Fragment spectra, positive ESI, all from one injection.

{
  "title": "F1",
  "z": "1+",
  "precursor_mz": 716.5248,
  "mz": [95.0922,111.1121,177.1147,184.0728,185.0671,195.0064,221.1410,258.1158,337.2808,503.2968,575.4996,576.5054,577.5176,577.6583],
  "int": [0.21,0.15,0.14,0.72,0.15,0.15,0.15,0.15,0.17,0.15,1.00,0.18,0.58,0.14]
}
The ion is C39H75NO8P+. Likely class: Glycerophospholipids. RT 8.1 min.
Annotated peaks: 184.0728: C5H15NO4P+; 575.4996: C37H67O4+; 577.5176: C37H69O4+

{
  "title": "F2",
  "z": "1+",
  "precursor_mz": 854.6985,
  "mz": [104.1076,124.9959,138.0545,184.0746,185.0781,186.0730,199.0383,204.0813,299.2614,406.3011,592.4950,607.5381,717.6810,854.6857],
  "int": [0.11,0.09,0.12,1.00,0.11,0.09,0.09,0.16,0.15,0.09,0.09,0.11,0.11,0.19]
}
Lipid: PC O-42:3 (C50H96NO7P, [M+H]+). RT 8.7 min.
Annotated peaks: 104.1076: C5H14NO+; 138.0545: C7H8NO2+; 204.0813: C15H10N+; 607.5381: C35H76O5P+; 717.6810: C47H89O4+

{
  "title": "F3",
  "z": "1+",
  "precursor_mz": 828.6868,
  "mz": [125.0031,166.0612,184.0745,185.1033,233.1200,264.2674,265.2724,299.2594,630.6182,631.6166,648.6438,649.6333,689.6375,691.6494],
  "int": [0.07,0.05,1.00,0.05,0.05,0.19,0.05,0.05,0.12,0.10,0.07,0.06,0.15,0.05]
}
Lipid: PC O-40:2 (C48H94NO7P, [M+H]+). RT 8.1 min.
Annotated peaks: 264.2674: C18H34N+; 299.2594: C18H35O3+; 630.6182: C42H80NO2+; 648.6438: C46H82N+; 649.6333: C46H81O+

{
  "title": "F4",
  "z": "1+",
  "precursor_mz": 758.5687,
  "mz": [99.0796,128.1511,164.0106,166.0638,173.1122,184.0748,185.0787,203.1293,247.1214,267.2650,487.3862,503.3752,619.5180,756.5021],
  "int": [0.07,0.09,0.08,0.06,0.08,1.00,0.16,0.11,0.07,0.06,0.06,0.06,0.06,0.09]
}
Fragments are those of a phosphatidylcholine. Mass fits PC 34:2, C42H80NO8P, as [M+H]+. RT 12.3 min.
Annotated peaks: 99.0796: C6H11O+; 164.0106: C4H7NO4P+; 203.1293: C10H19O4+

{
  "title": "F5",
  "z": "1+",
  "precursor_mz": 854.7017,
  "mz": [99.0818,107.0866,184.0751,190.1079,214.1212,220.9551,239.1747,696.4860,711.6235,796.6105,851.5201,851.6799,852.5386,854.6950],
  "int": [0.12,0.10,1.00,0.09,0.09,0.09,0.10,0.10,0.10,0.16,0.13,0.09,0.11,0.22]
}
[M+H]+ of PC O-42:3, C50H96NO7P (rule-based lipid annotation). Only the total of carbons and double bonds is known. RT 8.7 min.
Annotated peaks: 99.0818: C6H11O+; 107.0866: C8H11+; 184.0751: C12H10NO+; 190.1079: C8H16NO4+; 854.6950: precursor

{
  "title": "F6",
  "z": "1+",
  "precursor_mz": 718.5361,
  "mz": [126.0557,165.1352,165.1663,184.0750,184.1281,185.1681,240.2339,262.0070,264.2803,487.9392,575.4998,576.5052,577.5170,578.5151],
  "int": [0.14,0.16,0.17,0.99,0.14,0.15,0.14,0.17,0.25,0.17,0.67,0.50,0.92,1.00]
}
The ion is C39H77NO8P+. Likely class: Glycerophospholipids. RT 13.3 min.
Annotated peaks: 126.0557: C6H8NO2+; 240.2339: C15H30NO+; 577.5170: C37H69O4+; 578.5151: C36H68NO4+

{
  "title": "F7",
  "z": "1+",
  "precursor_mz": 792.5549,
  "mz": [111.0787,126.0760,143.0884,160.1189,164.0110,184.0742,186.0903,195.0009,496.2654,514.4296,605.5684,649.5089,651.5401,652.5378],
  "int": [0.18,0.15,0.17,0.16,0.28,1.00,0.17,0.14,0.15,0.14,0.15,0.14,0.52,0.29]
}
Tentative composition C45H79NO8P+. Likely class: Glycerophospholipids. RT 8.9 min.
Annotated peaks: 164.0110: C4H7NO4P+; 605.5684: C43H73O+; 651.5401: C43H71O4+; 652.5378: C39H75NO4P+

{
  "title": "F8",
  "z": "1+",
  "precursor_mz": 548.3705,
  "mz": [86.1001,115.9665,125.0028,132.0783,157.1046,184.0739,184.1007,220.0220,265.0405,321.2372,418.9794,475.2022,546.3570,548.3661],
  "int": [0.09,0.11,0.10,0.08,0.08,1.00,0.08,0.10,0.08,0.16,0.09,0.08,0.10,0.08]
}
Lipid: LPC 20:2 (C28H54NO7P, [M+H]+). RT 7.0 min.
Annotated peaks: 184.0739: C5H15NO4P+; 548.3661: precursor

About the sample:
Source given for the study: Homo sapiens
MS platform: maXis
Preparation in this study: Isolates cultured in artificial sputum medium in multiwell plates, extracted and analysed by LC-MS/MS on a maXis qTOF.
Material: culture
Medium: artificial sputum medium
Title: CF Strains ASM Media
MassIVE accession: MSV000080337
